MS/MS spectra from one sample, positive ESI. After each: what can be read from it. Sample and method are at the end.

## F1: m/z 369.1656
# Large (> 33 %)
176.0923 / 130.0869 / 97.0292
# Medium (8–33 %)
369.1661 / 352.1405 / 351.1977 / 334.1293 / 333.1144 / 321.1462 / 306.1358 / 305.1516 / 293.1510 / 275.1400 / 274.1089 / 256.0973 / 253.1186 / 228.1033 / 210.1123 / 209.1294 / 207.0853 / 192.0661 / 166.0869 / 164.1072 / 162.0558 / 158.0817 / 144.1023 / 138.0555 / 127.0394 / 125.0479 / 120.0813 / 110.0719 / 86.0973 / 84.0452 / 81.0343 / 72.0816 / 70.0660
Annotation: Fragments: 334.1293 C17H20NO6+, 176.0923 C7H14NO4+, 130.0869 C6H12NO2+, 97.0292 C5H5O2+. C17H25N2O7+; most likely C17H24N2O7 as [M+H]+. No structure assigned. RT = 6.9 min

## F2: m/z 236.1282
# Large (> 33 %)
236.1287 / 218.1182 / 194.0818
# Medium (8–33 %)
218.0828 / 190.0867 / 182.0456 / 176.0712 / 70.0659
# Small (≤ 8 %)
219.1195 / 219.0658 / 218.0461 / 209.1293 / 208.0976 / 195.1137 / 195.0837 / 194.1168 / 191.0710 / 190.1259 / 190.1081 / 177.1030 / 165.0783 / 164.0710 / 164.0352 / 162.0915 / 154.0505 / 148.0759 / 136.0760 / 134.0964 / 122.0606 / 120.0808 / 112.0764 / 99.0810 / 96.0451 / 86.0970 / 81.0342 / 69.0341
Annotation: Assigned ions: 218.1182 C13H16NO2+, 194.0818 C10H12NO3+, 190.0867 C11H12NO2+, 176.0712 C10H10NO2+. The ion is C13H18NO3+. RT = 6.9 min

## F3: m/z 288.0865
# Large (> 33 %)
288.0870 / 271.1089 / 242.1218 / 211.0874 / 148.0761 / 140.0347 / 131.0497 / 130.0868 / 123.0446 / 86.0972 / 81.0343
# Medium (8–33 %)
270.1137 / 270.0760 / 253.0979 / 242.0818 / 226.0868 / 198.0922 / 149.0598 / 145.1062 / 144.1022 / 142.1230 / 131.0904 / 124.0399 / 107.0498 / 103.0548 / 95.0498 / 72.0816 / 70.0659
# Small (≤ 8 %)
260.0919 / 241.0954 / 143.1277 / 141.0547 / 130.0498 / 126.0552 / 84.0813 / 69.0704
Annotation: Main product ions: 140.0347 C6H6NO3+, 131.0497 C9H7O+, 81.0343 C5H5O+. C15H14NO5+; most likely C15H13NO5 as [M+H]+. No structure assigned. RT = 6.9 min.
Candidates for C15H13NO5 [M+H]+, with the chance of each: 0.19 O=C(OC(Cc1ccccc1)C(=O)O)c1cccnc1O (in silico); 0.05 O=C(O)c1ccc(=O)n(C(Cc2ccccc2)C(=O)O)c1; 0.04 2-[(6-oxopyran-3-carbonyl)amino]-3-phenylpropanoic acid, O=C(NC(Cc1ccccc1)C(=O)O)c1ccc(=O)oc1; 0.72 something else

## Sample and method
Source given for the study: cereal vinegar sediment (food)
MS platform: Q Exactive HF-X
Study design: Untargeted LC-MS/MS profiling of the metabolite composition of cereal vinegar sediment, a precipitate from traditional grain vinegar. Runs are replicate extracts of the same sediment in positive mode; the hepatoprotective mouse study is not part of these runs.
Material: cereal vinegar sediment
Extract: 80% methanol
Method: positive mode, HSS T3, Q Exactive HF-X
Dataset: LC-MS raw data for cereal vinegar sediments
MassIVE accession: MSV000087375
